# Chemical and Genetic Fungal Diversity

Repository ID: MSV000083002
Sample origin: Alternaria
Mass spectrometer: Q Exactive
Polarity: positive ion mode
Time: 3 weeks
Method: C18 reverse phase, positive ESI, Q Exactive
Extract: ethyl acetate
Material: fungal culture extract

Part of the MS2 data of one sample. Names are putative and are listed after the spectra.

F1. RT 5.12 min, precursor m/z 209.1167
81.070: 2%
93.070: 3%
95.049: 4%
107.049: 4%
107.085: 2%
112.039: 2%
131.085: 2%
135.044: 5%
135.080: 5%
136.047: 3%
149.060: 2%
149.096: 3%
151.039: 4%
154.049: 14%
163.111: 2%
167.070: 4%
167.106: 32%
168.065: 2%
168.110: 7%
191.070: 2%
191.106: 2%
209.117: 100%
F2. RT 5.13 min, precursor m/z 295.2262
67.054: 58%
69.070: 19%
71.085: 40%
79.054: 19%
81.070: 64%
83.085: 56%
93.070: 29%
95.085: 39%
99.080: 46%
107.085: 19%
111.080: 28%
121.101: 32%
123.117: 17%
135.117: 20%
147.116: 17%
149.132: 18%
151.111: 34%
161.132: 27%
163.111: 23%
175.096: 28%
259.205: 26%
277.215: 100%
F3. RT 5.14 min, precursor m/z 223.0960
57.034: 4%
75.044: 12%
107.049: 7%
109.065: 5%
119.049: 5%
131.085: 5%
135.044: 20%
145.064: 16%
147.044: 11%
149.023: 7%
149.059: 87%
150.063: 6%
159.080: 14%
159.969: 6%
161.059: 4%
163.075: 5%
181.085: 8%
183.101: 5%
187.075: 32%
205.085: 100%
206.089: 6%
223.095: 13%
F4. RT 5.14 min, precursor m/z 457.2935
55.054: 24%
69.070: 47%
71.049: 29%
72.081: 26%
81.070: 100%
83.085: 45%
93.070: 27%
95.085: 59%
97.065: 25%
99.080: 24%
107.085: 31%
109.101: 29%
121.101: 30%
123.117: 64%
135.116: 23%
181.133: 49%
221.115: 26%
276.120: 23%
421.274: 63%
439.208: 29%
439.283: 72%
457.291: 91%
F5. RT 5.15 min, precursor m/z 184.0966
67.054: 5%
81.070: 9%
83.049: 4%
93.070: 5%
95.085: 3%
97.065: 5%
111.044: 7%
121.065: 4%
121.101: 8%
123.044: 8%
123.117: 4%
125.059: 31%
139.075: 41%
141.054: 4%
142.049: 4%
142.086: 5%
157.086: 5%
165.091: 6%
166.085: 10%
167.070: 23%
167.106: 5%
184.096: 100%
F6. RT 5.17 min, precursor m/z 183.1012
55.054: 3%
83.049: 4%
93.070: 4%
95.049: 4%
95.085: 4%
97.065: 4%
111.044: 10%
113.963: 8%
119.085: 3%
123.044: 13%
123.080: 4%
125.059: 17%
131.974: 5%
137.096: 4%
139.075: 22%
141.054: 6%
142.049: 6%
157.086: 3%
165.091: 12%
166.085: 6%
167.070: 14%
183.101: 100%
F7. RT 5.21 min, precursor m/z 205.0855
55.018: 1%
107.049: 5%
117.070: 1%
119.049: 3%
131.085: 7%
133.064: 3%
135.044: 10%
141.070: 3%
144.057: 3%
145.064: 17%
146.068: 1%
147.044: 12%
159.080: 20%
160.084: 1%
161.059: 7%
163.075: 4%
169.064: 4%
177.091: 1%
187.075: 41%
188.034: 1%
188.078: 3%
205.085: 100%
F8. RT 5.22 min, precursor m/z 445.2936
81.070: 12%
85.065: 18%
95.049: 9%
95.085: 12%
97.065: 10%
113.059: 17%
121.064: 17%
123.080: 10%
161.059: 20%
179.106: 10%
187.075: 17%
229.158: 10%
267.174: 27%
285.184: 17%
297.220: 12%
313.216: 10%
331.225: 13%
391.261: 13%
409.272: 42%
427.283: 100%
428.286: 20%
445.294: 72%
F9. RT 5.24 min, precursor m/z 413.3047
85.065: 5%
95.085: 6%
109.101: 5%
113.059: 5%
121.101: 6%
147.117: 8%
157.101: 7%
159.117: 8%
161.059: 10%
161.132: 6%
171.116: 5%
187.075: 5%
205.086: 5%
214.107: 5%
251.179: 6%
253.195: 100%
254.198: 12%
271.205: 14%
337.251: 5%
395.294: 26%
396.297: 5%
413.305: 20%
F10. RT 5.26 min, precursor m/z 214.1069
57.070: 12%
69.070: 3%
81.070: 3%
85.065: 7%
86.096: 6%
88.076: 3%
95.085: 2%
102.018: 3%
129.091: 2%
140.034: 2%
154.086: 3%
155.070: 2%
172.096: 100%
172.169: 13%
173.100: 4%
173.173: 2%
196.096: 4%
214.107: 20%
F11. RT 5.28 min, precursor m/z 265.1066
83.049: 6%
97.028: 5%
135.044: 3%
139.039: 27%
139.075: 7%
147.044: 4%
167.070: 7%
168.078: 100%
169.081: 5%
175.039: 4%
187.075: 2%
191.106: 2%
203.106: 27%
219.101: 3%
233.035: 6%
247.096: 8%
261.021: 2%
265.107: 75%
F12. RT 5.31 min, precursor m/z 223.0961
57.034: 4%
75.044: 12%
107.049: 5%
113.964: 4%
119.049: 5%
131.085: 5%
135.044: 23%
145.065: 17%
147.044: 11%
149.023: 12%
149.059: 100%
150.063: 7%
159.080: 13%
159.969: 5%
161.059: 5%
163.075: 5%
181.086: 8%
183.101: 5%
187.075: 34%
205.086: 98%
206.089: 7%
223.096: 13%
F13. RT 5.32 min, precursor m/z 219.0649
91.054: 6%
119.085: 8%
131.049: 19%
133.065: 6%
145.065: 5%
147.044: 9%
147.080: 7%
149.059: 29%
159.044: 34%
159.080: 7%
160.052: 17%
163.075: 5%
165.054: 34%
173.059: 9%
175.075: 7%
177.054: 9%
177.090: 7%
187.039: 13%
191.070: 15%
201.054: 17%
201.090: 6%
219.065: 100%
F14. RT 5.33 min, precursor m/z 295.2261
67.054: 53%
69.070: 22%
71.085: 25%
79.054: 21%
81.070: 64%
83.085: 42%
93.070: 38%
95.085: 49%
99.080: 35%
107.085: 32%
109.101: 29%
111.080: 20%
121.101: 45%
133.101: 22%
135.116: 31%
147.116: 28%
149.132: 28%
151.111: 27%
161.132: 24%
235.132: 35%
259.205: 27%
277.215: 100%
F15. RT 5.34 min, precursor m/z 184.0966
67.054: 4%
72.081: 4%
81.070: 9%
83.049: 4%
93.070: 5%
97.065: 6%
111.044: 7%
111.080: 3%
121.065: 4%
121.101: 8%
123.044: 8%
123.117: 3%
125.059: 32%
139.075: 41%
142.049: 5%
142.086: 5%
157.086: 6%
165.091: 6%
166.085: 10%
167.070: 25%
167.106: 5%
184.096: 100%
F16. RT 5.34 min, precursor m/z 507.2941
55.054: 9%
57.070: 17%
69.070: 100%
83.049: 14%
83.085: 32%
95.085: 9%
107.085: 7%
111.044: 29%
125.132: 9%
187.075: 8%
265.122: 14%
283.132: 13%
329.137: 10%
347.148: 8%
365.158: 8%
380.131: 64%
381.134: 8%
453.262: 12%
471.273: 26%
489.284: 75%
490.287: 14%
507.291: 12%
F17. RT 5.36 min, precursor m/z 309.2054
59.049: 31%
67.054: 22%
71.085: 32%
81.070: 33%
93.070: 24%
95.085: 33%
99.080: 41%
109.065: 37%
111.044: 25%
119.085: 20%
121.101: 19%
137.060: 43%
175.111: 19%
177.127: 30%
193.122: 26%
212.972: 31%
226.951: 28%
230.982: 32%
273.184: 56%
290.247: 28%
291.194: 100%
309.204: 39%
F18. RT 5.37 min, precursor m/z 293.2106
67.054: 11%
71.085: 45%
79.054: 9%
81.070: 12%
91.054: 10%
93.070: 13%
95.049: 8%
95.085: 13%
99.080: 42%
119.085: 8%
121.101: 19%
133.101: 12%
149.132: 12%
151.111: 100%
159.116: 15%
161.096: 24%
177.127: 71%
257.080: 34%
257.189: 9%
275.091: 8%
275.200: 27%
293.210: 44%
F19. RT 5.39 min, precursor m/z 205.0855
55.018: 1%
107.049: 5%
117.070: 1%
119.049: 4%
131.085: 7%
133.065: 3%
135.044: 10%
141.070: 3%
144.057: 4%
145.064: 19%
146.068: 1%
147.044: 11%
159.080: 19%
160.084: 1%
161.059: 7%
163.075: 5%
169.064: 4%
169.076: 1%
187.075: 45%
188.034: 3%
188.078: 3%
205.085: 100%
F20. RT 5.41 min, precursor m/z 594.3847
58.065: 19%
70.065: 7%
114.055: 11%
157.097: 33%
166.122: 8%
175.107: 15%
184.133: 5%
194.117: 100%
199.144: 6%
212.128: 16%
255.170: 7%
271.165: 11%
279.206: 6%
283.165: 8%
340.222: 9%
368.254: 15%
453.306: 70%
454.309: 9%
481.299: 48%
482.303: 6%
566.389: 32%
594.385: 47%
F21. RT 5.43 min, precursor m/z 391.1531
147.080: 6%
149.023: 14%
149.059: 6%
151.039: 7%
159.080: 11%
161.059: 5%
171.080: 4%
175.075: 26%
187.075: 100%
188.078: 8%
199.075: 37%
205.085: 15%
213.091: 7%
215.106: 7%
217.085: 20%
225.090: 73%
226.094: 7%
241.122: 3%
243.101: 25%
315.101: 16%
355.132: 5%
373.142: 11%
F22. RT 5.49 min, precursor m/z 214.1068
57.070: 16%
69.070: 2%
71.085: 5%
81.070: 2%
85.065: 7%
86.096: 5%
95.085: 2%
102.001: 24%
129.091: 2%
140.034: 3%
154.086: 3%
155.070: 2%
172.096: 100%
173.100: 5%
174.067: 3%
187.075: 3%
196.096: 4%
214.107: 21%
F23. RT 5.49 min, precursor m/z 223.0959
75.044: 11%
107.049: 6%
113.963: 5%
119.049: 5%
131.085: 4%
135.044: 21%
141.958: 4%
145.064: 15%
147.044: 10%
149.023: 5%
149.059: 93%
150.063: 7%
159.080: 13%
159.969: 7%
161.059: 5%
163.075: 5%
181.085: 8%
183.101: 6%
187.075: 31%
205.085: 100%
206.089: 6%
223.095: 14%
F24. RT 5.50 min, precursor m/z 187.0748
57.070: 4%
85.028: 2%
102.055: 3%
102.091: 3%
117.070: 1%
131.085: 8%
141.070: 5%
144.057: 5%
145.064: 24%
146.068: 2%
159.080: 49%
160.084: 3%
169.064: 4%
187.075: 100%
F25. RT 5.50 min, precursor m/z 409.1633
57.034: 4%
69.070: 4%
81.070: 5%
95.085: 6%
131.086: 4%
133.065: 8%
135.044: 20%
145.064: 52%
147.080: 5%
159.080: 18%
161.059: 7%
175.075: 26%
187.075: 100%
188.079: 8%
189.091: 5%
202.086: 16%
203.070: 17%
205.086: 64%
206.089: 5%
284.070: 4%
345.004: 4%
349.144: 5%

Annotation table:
F1 (209.1167): The ion is C12H17O3+. Confidence 1.00.
Fragment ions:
- 209.117: C12H17O3+ (precursor)
- 191.106: C12H15O2+ (H2O lost)
- 167.106: C10H15O2+ (C2H2O lost)
- 167.070: C9H11O3+ (C3H6 lost)
- 163.111: C11H15O+ (CH2O2 lost)
- 151.039: C8H7O3+ (C4H10 lost)
- 149.096: C10H13O+ (C2H4O2 lost)
- 149.060: C9H9O2+ (C3H8O lost)
- 135.080: C9H11O+ (C3H6O2 lost)
- 135.044: C8H7O2+ (C4H10O lost)
- 131.085: C10H11+ (C2H6O3 lost)
- 107.085: C8H11+
- 107.049: C7H7O+
- 95.049: C6H7O+
- 93.070: C7H9+
- 81.070: C6H9+
F2 (295.2262): The ion is C18H31O3+. Confidence 1.00.
Fragment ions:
- 277.215: C18H29O2+ (H2O lost)
- 259.205: C18H27O+ (2 H2O lost)
- 163.111: C11H15O+
- 161.132: C12H17+
- 151.111: C10H15O+
- 149.132: C11H17+
- 147.116: C11H15+
- 135.117: C10H15+
- 123.117: C9H15+
- 121.101: C9H13+
- 111.080: C7H11O+
- 107.085: C8H11+
- 99.080: C6H11O+
- 95.085: C7H11+
- 93.070: C7H9+
- 83.085: C6H11+
- 81.070: C6H9+
- 79.054: C6H7+
- 71.085: C5H11+
- 69.070: C5H9+
- 67.054: C5H7+
F3 (223.0960): C12H15O4+; most likely C12H14O4 as [M+H]+. No structure assigned.
Fragment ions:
- 223.095: C12H15O4+ (precursor)
- 205.085: C12H13O3+ (H2O lost)
- 187.075: C12H11O2+ (2 H2O lost)
- 181.085: C10H13O3+ (C2H2O lost)
- 163.075: C10H11O2+ (C2H4O2 lost)
- 161.059: C10H9O2+ (C2H6O2 lost)
- 159.080: C11H11O+ (CH2O2 + H2O lost)
- 149.059: C9H9O2+ (C3H6O2 lost)
- 149.023: C8H5O3+ (C4H10O lost)
- 147.044: C9H7O2+ (C3H8O2 lost)
- 145.064: C10H9O+ (C2H6O3 lost)
- 135.044: C8H7O2+ (C4H8O2 lost)
- 131.085: C10H11+ (C2H4O4 lost)
- 119.049: C8H7O+
- 109.065: C7H9O+
- 107.049: C7H7O+
- 75.044: C3H7O2+
- 57.034: C3H5O+
F4 (457.2935): Unassigned.
F5 (184.0966): The ion is C9H14NO3+.
Fragment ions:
- 184.096: C9H14NO3+ (precursor)
- 167.070: C9H11O3+ (NH3 lost)
- 166.085: C9H12NO2+ (H2O lost)
- 157.086: C8H13O3+ (HCN lost)
- 142.086: C7H12NO2+ (C2H2O lost)
- 142.049: C6H8NO3+ (C3H6 lost)
- 141.054: C7H9O3+ (C2H5N lost)
- 139.075: C8H11O2+ (CH3NO lost)
- 125.059: C7H9O2+ (C2H5NO lost)
- 123.044: C7H7O2+ (C2H7NO lost)
- 121.065: C8H9O+ (CH5NO2 lost)
- 111.044: C6H7O2+ (C3H7NO lost)
- 97.065: C6H9O+ (C3H5NO2 lost)
- 95.085: C7H11+ (C2H3NO3 lost)
- 93.070: C7H9+ (C2H5NO3 lost)
- 83.049: C5H7O+
- 81.070: C6H9+
- 67.054: C5H7+
F6 (183.1012): The ion is C10H15O3+.
Fragment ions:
- 183.101: C10H15O3+ (precursor)
- 167.070: C9H11O3+ (CH4 lost)
- 165.091: C10H13O2+ (H2O lost)
- 157.086: C8H13O3+ (C2H2 lost)
- 141.054: C7H9O3+ (C3H6 lost)
- 139.075: C8H11O2+ (C2H4O lost)
- 137.096: C9H13O+ (CH2O2 lost)
- 125.059: C7H9O2+ (C3H6O lost)
- 123.080: C8H11O+ (C2H4O2 lost)
- 123.044: C7H7O2+ (C3H8O lost)
- 119.085: C9H11+ (CH2O2 + H2O lost)
- 111.044: C6H7O2+ (C4H8O lost)
- 97.065: C6H9O+ (C4H6O2 lost)
- 95.085: C7H11+ (C3H4O3 lost)
- 95.049: C6H7O+ (C4H8O2 lost)
- 93.070: C7H9+ (C3H6O3 lost)
- 83.049: C5H7O+
- 55.054: C4H7+
F7 (205.0855): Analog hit: 8-hydroxy-3-(4-oxopentyl)-3,4-dihydroisochromen-1-one | CC(=O)CCCC1Cc2cccc(O)c2C(=O)O1 | [M+H-H2O]+ | delta -26.0157 | -C2H2. That gives C12H13O3+. Treat the relationship as a lead only.
Fragment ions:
- 205.085: C12H13O3+ (precursor)
- 187.075: C12H11O2+ (H2O lost)
- 169.064: C12H9O+ (2 H2O lost)
- 163.075: C10H11O2+ (C2H2O lost)
- 161.059: C10H9O2+ (C2H4O lost)
- 159.080: C11H11O+ (CH2O2 lost)
- 147.044: C9H7O2+ (C3H6O lost)
- 145.064: C10H9O+ (C2H4O2 lost)
- 141.070: C11H9+ (CH2O2 + H2O lost)
- 135.044: C8H7O2+ (C4H6O lost)
- 133.064: C9H9O+ (C3H4O2 lost)
- 131.085: C10H11+ (C2H2O3 lost)
- 119.049: C8H7O+ (C4H6O2 lost)
- 117.070: C9H9+ (C3H4O3 lost)
- 107.049: C7H7O+ (C5H6O2 lost)
- 55.018: C3H3O+
F8 (445.2936): The ion is C27H41O5+.
Fragment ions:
- 445.294: C27H41O5+ (precursor)
- 427.283: C27H39O4+ (H2O lost)
- 409.272: C27H37O3+ (2 H2O lost)
- 331.225: C21H31O3+
- 313.216: C21H29O2+
- 297.220: C21H29O+
- 285.184: C19H25O2+
- 267.174: C19H23O+
- 229.158: C16H21O+
- 187.075: C12H11O2+
- 179.106: C11H15O2+
- 161.059: C10H9O2+
- 123.080: C8H11O+
- 121.064: C8H9O+
- 113.059: C6H9O2+
- 97.065: C6H9O+
- 95.085: C7H11+
- 95.049: C6H7O+
- 85.065: C5H9O+
- 81.070: C6H9+
F9 (413.3047): The ion is C27H41O3+. Likely class: Steroids and steroid derivatives. Confidence 0.99.
Fragment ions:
- 413.305: C27H41O3+ (precursor)
- 395.294: C27H39O2+ (H2O lost)
- 337.251: C24H33O+ (C3H8O2 lost)
- 271.205: C19H27O+
- 253.195: C19H25+
- 251.179: C19H23+
- 205.086: C12H13O3+
- 187.075: C12H11O2+
- 171.116: C13H15+
- 161.132: C12H17+
- 161.059: C10H9O2+
- 159.117: C12H15+
- 157.101: C12H13+
- 147.117: C11H15+
- 121.101: C9H13+
- 113.059: C6H9O2+
- 109.101: C8H13+
- 95.085: C7H11+
- 85.065: C5H9O+
F10 (214.1069): The ion is C10H16NO4+. Confidence 1.00.
Fragment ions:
- 214.107: C10H16NO4+ (precursor)
- 196.096: C10H14NO3+ (H2O lost)
- 172.096: C8H14NO3+ (C2H2O lost)
- 86.096: C5H12N+
- 85.065: C5H9O+
- 57.070: C4H9+
F11 (265.1066): The ion is C14H17O5+.
Fragment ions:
- 265.107: C14H17O5+ (precursor)
- 247.096: C14H15O4+ (H2O lost)
- 203.106: C13H15O2+ (CH2O3 lost)
- 168.078: C9H12O3+•
- 167.070: C9H11O3+ (C5H6O2 lost)
- 147.044: C9H7O2+
- 139.075: C8H11O2+
- 139.039: C7H7O3+
- 97.028: C5H5O2+
- 83.049: C5H7O+
F12 (223.0961): C12H15O4+; most likely C12H14O4 as [M+H]+. No structure assigned. Confidence 0.98.
Fragment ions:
- 223.096: C12H15O4+ (precursor)
- 205.086: C12H13O3+ (H2O lost)
- 187.075: C12H11O2+ (2 H2O lost)
- 181.086: C10H13O3+ (C2H2O lost)
- 163.075: C10H11O2+ (C2H4O2 lost)
- 161.059: C10H9O2+ (C2H6O2 lost)
- 159.080: C11H11O+ (CH2O2 + H2O lost)
- 149.059: C9H9O2+ (C3H6O2 lost)
- 149.023: C8H5O3+ (C4H10O lost)
- 147.044: C9H7O2+ (C3H8O2 lost)
- 145.065: C10H9O+ (C2H6O3 lost)
- 135.044: C8H7O2+ (C4H8O2 lost)
- 131.085: C10H11+ (C2H4O4 lost)
- 119.049: C8H7O+
- 107.049: C7H7O+
- 75.044: C3H7O2+
F13 (219.0649): The ion is C12H11O4+. Confidence 0.99.
Fragment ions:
- 219.065: C12H11O4+ (precursor)
- 201.054: C12H9O3+ (H2O lost)
- 191.070: C11H11O3+ (CO lost)
- 187.039: C11H7O3+ (CH4O lost)
- 177.054: C10H9O3+ (C2H2O lost)
- 175.075: C11H11O2+ (CO2 lost)
- 173.059: C11H9O2+ (CH2O2 lost)
- 165.054: C9H9O3+ (C3H2O lost)
- 163.075: C10H11O2+ (C2O2 lost)
- 160.052: C10H8O2+•
- 159.044: C10H7O2+ (C2H4O2 lost)
- 149.059: C9H9O2+ (C3H2O2 lost)
- 147.080: C10H11O+ (C2O3 lost)
- 147.044: C9H7O2+ (C3H4O2 lost)
- 145.065: C10H9O+ (C2H2O3 lost)
- 133.065: C9H9O+ (C3H2O3 lost)
- 131.049: C9H7O+ (C3H4O3 lost)
- 119.085: C9H11+ (C3O4 lost)
- 91.054: C7H7+
F14 (295.2261): The ion is C18H31O3+. Confidence 1.00.
Fragment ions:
- 277.215: C18H29O2+ (H2O lost)
- 259.205: C18H27O+ (2 H2O lost)
- 161.132: C12H17+
- 151.111: C10H15O+
- 149.132: C11H17+
- 147.116: C11H15+
- 135.116: C10H15+
- 133.101: C10H13+
- 121.101: C9H13+
- 111.080: C7H11O+
- 109.101: C8H13+
- 107.085: C8H11+
- 99.080: C6H11O+
- 95.085: C7H11+
- 93.070: C7H9+
- 83.085: C6H11+
- 81.070: C6H9+
- 79.054: C6H7+
- 71.085: C5H11+
- 69.070: C5H9+
- 67.054: C5H7+
F15 (184.0966): C9H14NO3+; most likely C9H13NO3 as [M+H]+. No structure assigned.
Possible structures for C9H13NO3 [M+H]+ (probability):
- 0.20 3-Aipta, CC(=O)C1=C(O)C(C(C)C)NC1=O
- 0.80 none of these
Fragment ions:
- 184.096: C9H14NO3+ (precursor)
- 167.070: C9H11O3+ (NH3 lost)
- 166.085: C9H12NO2+ (H2O lost)
- 157.086: C8H13O3+ (HCN lost)
- 142.086: C7H12NO2+ (C2H2O lost)
- 142.049: C6H8NO3+ (C3H6 lost)
- 139.075: C8H11O2+ (CH3NO lost)
- 125.059: C7H9O2+ (C2H5NO lost)
- 123.044: C7H7O2+ (C2H7NO lost)
- 121.065: C8H9O+ (CH5NO2 lost)
- 111.080: C7H11O+ (C2H3NO2 lost)
- 111.044: C6H7O2+ (C3H7NO lost)
- 97.065: C6H9O+ (C3H5NO2 lost)
- 93.070: C7H9+ (C2H5NO3 lost)
- 83.049: C5H7O+
- 81.070: C6H9+
- 72.081: C4H10N+
- 67.054: C5H7+
F16 (507.2941): C28H43O8+; most likely C28H42O8 as [M+H]+. No structure assigned. Confidence 0.93.
Fragment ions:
- 507.291: C28H43O8+ (precursor)
- 489.284: C28H41O7+ (H2O lost)
- 471.273: C28H39O6+ (2 H2O lost)
- 453.262: C28H37O5+ (3 H2O lost)
- 365.158: C19H25O7+
- 347.148: C19H23O6+
- 265.122: C18H17O2+
- 187.075: C12H11O2+
- 125.132: C9H17+
- 111.044: C6H7O2+
- 107.085: C8H11+
- 95.085: C7H11+
- 83.085: C6H11+
- 83.049: C5H7O+
- 69.070: C5H9+
- 57.070: C4H9+
- 55.054: C4H7+
F17 (309.2054): The ion is C18H29O4+. Confidence 0.99.
Fragment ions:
- 309.204: C18H29O4+ (precursor)
- 291.194: C18H27O3+ (H2O lost)
- 273.184: C18H25O2+ (2 H2O lost)
- 193.122: C12H17O2+
- 177.127: C12H17O+
- 175.111: C12H15O+
- 137.060: C8H9O2+
- 121.101: C9H13+
- 119.085: C9H11+
- 111.044: C6H7O2+
- 109.065: C7H9O+
- 99.080: C6H11O+
- 95.085: C7H11+
- 93.070: C7H9+
- 81.070: C6H9+
- 71.085: C5H11+
- 67.054: C5H7+
- 59.049: C3H7O+
F18 (293.2106): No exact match. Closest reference: FA 18:3;O ([M+H]+ 295.2268), shifted by -2.0157 (-H2). That gives C18H28O3 ([M+H]+). The formula is firmer than the structure.
Fragment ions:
- 293.210: C18H29O3+ (precursor)
- 275.200: C18H27O2+ (H2O lost)
- 177.127: C12H17O+
- 161.096: C11H13O+
- 159.116: C12H15+
- 151.111: C10H15O+
- 149.132: C11H17+
- 133.101: C10H13+
- 121.101: C9H13+
- 119.085: C9H11+
- 99.080: C6H11O+
- 95.085: C7H11+
- 95.049: C6H7O+
- 93.070: C7H9+
- 91.054: C7H7+
- 81.070: C6H9+
- 79.054: C6H7+
- 71.085: C5H11+
- 67.054: C5H7+
F19 (205.0855): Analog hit: 8-hydroxy-3-(4-oxopentyl)-3,4-dihydroisochromen-1-one | CC(=O)CCCC1Cc2cccc(O)c2C(=O)O1 | [M+H-H2O]+ | delta -26.0157 | -C2H2. That gives C12H13O3+. The scaffold is a hypothesis.
Fragment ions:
- 205.085: C12H13O3+ (precursor)
- 187.075: C12H11O2+ (H2O lost)
- 169.064: C12H9O+ (2 H2O lost)
- 163.075: C10H11O2+ (C2H2O lost)
- 161.059: C10H9O2+ (C2H4O lost)
- 159.080: C11H11O+ (CH2O2 lost)
- 147.044: C9H7O2+ (C3H6O lost)
- 145.064: C10H9O+ (C2H4O2 lost)
- 141.070: C11H9+ (CH2O2 + H2O lost)
- 135.044: C8H7O2+ (C4H6O lost)
- 133.065: C9H9O+ (C3H4O2 lost)
- 131.085: C10H11+ (C2H2O3 lost)
- 119.049: C8H7O+ (C4H6O2 lost)
- 117.070: C9H9+ (C3H4O3 lost)
- 107.049: C7H7O+ (C5H6O2 lost)
- 55.018: C3H3O+
F20 (594.3847): C30H52N5O7+; most likely C30H51N5O7 as [M+H]+. No structure assigned. Likely class: Peptidomimetics. Confidence 1.00.
Possible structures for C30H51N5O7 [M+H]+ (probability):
- 0.11 Destruxin B, CCC(C)C1N=C(O)C2CCCN2C(=O)C(CC(C)C)OC(=O)CCN=C(O)C(C)N(C)C(=O)C(C(C)C)N(C)C1=O
- 0.04 Bursaphelocide-B, CCC(C)C1N=C(O)C2CCCN2C(=O)C(C(C)CC)OC(=O)CCN=C(O)C(C)N(C)C(=O)C(C(C)C)N(C)C1=O
- 0.85 none of these
Fragment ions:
- 594.385: C30H52N5O7+ (precursor)
- 566.389: C29H52N5O6+ (CO lost)
- 453.306: C23H41N4O5+
- 368.254: C19H34N3O4+
- 340.222: C17H30N3O4+
- 283.165: C14H23N2O4+
- 279.206: C16H27N2O2+
- 271.165: C13H23N2O4+
- 255.170: C13H23N2O3+
- 212.128: C11H18NO3+
- 199.144: C10H19N2O2+
- 194.117: C11H16NO2+
- 184.133: C10H18NO2+
- 175.107: C7H15N2O3+
- 166.122: C10H16NO+
- 157.097: C7H13N2O2+
- 114.055: C5H8NO2+
- 70.065: C4H8N+
- 58.065: C3H8N+
F21 (391.1531): The ion is C24H23O5+.
Fragment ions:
- 373.142: C24H21O4+ (H2O lost)
- 355.132: C24H19O3+ (2 H2O lost)
- 315.101: C21H15O3+ (C3H8O2 lost)
- 243.101: C15H15O3+
- 225.090: C15H13O2+
- 217.085: C13H13O3+
- 215.106: C14H15O2+
- 213.091: C14H13O2+
- 205.085: C12H13O3+
- 199.075: C13H11O2+
- 187.075: C12H11O2+
- 175.075: C11H11O2+
- 161.059: C10H9O2+
- 159.080: C11H11O+
- 151.039: C8H7O3+
- 149.059: C9H9O2+
- 149.023: C8H5O3+
- 147.080: C10H11O+
F22 (214.1068): The ion is C10H16NO4+.
Fragment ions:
- 214.107: C10H16NO4+ (precursor)
- 172.096: C8H14NO3+ (C2H2O lost)
- 86.096: C5H12N+
- 85.065: C5H9O+
- 71.085: C5H11+
- 57.070: C4H9+
F23 (223.0959): The ion is C12H15O4+.
Fragment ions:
- 223.095: C12H15O4+ (precursor)
- 205.085: C12H13O3+ (H2O lost)
- 187.075: C12H11O2+ (2 H2O lost)
- 181.085: C10H13O3+ (C2H2O lost)
- 163.075: C10H11O2+ (C2H4O2 lost)
- 161.059: C10H9O2+ (C2H6O2 lost)
- 159.080: C11H11O+ (CH2O2 + H2O lost)
- 149.059: C9H9O2+ (C3H6O2 lost)
- 149.023: C8H5O3+ (C4H10O lost)
- 147.044: C9H7O2+ (C3H8O2 lost)
- 145.064: C10H9O+ (C2H6O3 lost)
- 135.044: C8H7O2+ (C4H8O2 lost)
- 131.085: C10H11+ (C2H4O4 lost)
- 119.049: C8H7O+
- 107.049: C7H7O+
- 75.044: C3H7O2+
F24 (187.0748): The ion is C12H11O2+. Confidence 1.00.
Fragment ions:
- 187.075: C12H11O2+ (precursor)
- 169.064: C12H9O+ (H2O lost)
- 159.080: C11H11O+ (CO lost)
- 145.064: C10H9O+ (C2H2O lost)
- 144.057: C10H8O+•
- 141.070: C11H9+ (CH2O2 lost)
- 131.085: C10H11+ (C2O2 lost)
F25 (409.1633): The ion is C24H25O6+. Confidence 0.93.
Fragment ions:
- 349.144: C22H21O4+ (C2H4O2 lost)
- 205.086: C12H13O3+
- 203.070: C12H11O3+
- 189.091: C12H13O2+
- 187.075: C12H11O2+
- 175.075: C11H11O2+
- 161.059: C10H9O2+
- 159.080: C11H11O+
- 147.080: C10H11O+
- 145.064: C10H9O+
- 135.044: C8H7O2+
- 133.065: C9H9O+
- 95.085: C7H11+
- 81.070: C6H9+
- 69.070: C5H9+
